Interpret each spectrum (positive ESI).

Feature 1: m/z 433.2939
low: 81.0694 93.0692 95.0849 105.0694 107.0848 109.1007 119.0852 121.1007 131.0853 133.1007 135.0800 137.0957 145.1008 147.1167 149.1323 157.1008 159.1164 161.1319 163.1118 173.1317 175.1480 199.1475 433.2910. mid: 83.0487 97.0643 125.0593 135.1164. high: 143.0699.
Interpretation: Composition C26H41O5+; not identified further. Confidence 1.00. RT 1197 s.
Peak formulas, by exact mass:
- 81.0694 = C6H9+
- 83.0487 = C5H7O+
- 93.0692 = C7H9+
- 95.0849 = C7H11+
- 97.0643 = C6H9O+
- 107.0848 = C8H11+
- 109.1007 = C8H13+
- 119.0852 = C9H11+
- 121.1007 = C9H13+
- 125.0593 = C7H9O2+
- 131.0853 = C10H11+
- 133.1007 = C10H13+
- 135.1164 = C10H15+
- 137.0957 = C9H13O+
- 143.0699 = C7H11O3+
- 145.1008 = C11H13+
- 147.1167 = C11H15+
- 149.1323 = C11H17+
- 157.1008 = C12H13+
- 159.1164 = C12H15+
- 161.1319 = C12H17+
- 163.1118 = C11H15O+
- 173.1317 = C13H17+
- 175.1480 = C13H19+
- 199.1475 = C15H19+
- 433.2910 = C26H41O5+ precursor

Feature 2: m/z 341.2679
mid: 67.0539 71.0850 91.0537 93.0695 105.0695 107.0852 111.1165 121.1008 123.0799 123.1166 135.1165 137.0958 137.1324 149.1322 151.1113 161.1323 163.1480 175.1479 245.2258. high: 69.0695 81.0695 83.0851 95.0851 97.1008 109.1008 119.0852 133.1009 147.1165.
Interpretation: Composition C20H37O4+; not identified further. Class: Fatty Acyls. Confidence 1.00. RT 1205 s.
Peak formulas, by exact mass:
- 67.0539 = C5H7+
- 69.0695 = C5H9+
- 71.0850 = C5H11+
- 81.0695 = C6H9+
- 83.0851 = C6H11+
- 91.0537 = C7H7+
- 93.0695 = C7H9+
- 95.0851 = C7H11+
- 97.1008 = C7H13+
- 105.0695 = C8H9+
- 107.0852 = C8H11+
- 109.1008 = C8H13+
- 111.1165 = C8H15+
- 119.0852 = C9H11+
- 121.1008 = C9H13+
- 123.0799 = C8H11O+
- 123.1166 = C9H15+
- 133.1009 = C10H13+
- 135.1165 = C10H15+
- 137.0958 = C9H13O+
- 137.1324 = C10H17+
- 147.1165 = C11H15+
- 149.1322 = C11H17+
- 151.1113 = C10H15O+
- 161.1323 = C12H17+
- 163.1480 = C12H19+
- 175.1479 = C13H19+
- 245.2258 = C18H29+

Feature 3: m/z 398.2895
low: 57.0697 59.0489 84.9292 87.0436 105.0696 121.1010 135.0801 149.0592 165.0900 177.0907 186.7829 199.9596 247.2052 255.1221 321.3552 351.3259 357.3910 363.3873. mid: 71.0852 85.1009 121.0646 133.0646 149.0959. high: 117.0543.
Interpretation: Ion C22H40NO5+, likely [M+NH4]+ of C22H36O5; structure open. Confidence 0.96. RT 1228 s.
Peak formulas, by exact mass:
- 57.0697 = C4H9+
- 59.0489 = C3H7O+
- 71.0852 = C5H11+
- 85.1009 = C6H13+
- 117.0543 = C5H9O3+
- 121.0646 = C8H9O+
- 133.0646 = C9H9O+
- 135.0801 = C9H11O+
- 149.0959 = C10H13O+
- 177.0907 = C11H13O2+
- 247.2052 = C17H27O+

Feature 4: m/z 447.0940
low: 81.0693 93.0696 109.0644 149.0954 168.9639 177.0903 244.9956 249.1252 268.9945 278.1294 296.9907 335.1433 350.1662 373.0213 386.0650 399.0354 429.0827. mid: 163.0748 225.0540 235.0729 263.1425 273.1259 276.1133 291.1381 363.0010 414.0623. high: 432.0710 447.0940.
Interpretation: Ion C26H24BrO2+, likely [M+H]+ of C26H23BrO2; structure open. Confidence 0.92. RT 1247 s.
Peak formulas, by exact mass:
- 81.0693 = C6H9+
- 93.0696 = C7H9+
- 109.0644 = C7H9O+
- 149.0954 = C10H13O+
- 163.0748 = C10H11O2+
- 168.9639 = C7H6Br+
- 177.0903 = C11H13O2+
- 244.9956 = C13H10Br+
- 263.1425 = C19H19O+
- 268.9945 = C15H10Br+
- 273.1259 = C20H17O+
- 276.1133 = C19H16O2+•
- 278.1294 = C19H18O2+•
- 291.1381 = C20H19O2+
- 296.9907 = C16H10BrO+
- 335.1433 = C25H19O+
- 350.1662 = C26H22O+•
- 363.0010 = C20H12BrO2+
- 373.0213 = C22H14BrO+
- 386.0650 = C24H19Br+•
- 399.0354 = C24H16BrO+
- 429.0827 = C26H22BrO+
- 432.0710 = C25H21BrO2+•
- 447.0940 = C26H24BrO2+ precursor

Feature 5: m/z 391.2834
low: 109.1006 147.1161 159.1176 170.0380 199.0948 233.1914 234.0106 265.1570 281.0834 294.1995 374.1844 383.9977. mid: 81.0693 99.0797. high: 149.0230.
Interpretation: Composition C24H39O4+; not identified further. Class: Benzene and substituted derivatives. Confidence 1.00. RT 1269 s.
Peak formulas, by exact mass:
- 81.0693 = C6H9+
- 99.0797 = C6H11O+
- 109.1006 = C8H13+
- 147.1161 = C11H15+
- 149.0230 = C8H5O3+
Possible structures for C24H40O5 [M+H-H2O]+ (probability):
- Butaprost, CCCC1(C(O)CC=CC2C(O)CC(=O)C2CCCCCCC(=O)OC)CCC1 22%
- other 78%

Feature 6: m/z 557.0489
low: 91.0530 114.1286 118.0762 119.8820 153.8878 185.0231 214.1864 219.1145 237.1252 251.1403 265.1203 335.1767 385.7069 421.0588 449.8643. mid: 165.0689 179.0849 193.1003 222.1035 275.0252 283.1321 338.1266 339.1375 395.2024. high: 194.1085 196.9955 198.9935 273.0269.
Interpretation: Not annotated. RT 1270 s.

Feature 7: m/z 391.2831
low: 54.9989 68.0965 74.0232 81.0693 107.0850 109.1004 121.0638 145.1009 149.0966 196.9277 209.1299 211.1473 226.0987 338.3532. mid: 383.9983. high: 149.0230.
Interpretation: Composition C24H39O4+; not identified further. Class: Benzene and substituted derivatives. Confidence 0.99. RT 1274 s.
Peak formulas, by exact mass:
- 81.0693 = C6H9+
- 107.0850 = C8H11+
- 109.1004 = C8H13+
- 121.0638 = C8H9O+
- 145.1009 = C11H13+
- 149.0230 = C8H5O3+
- 149.0966 = C10H13O+
- 211.1473 = C16H19+
Possible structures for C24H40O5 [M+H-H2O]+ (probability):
- Butaprost, CCCC1(C(O)CC=CC2C(O)CC(=O)C2CCCCCCC(=O)OC)CCC1 30%
- other 70%

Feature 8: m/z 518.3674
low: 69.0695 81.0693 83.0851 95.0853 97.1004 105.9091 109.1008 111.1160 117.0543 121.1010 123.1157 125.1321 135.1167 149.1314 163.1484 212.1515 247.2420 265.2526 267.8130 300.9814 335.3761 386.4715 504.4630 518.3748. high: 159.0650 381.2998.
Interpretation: Ion C27H52NO8+, likely [M+NH4]+ of C27H48O8; structure open. Confidence 0.99. RT 1286 s.
Peak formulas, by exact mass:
- 95.0853 = C7H11+
- 109.1008 = C8H13+
- 117.0543 = C5H9O3+
- 121.1010 = C9H13+
- 135.1167 = C10H15+
- 159.0650 = C7H11O4+
- 247.2420 = C18H31+
- 265.2526 = C18H33O+
- 381.2998 = C23H41O4+
Possible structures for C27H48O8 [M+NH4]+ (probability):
- 2,3-diacetyloxypropyl 12-acetyloxyoctadecanoate, CCCCCCC(CCCCCCCCCCC(=O)OCC(COC(C)=O)OC(C)=O)OC(C)=O 45%
- 1,3-diacetyloxypropan-2-yl 12-acetyloxyoctadecanoate, CCCCCCC(CCCCCCCCCCC(=O)OC(COC(C)=O)COC(C)=O)OC(C)=O 7%
- CCCCCCCC(CCCCCCCCCC(=O)OCC(COC(C)=O)OC(C)=O)OC(C)=O 6%
- 2,3-diacetyloxypropyl 9-acetyloxyoctadecanoate, CCCCCCCCCC(CCCCCCCC(=O)OCC(COC(C)=O)OC(C)=O)OC(C)=O 4%
- 1,3-diacetyloxypropan-2-yl 10-acetyloxyoctadecanoate, CCCCCCCCC(CCCCCCCCC(=O)OC(COC(C)=O)COC(C)=O)OC(C)=O 3%
- other 35%

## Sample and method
Source given for the study: environmental samples
Acquired on: Q Exactive
Study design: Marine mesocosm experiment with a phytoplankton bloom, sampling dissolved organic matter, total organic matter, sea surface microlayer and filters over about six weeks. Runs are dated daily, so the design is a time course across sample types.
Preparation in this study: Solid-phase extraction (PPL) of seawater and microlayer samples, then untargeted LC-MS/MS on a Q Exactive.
Material: dissolved organic matter
Extract: solid-phase extraction (PPL)
Setting: seaspray mesocosm
Dataset: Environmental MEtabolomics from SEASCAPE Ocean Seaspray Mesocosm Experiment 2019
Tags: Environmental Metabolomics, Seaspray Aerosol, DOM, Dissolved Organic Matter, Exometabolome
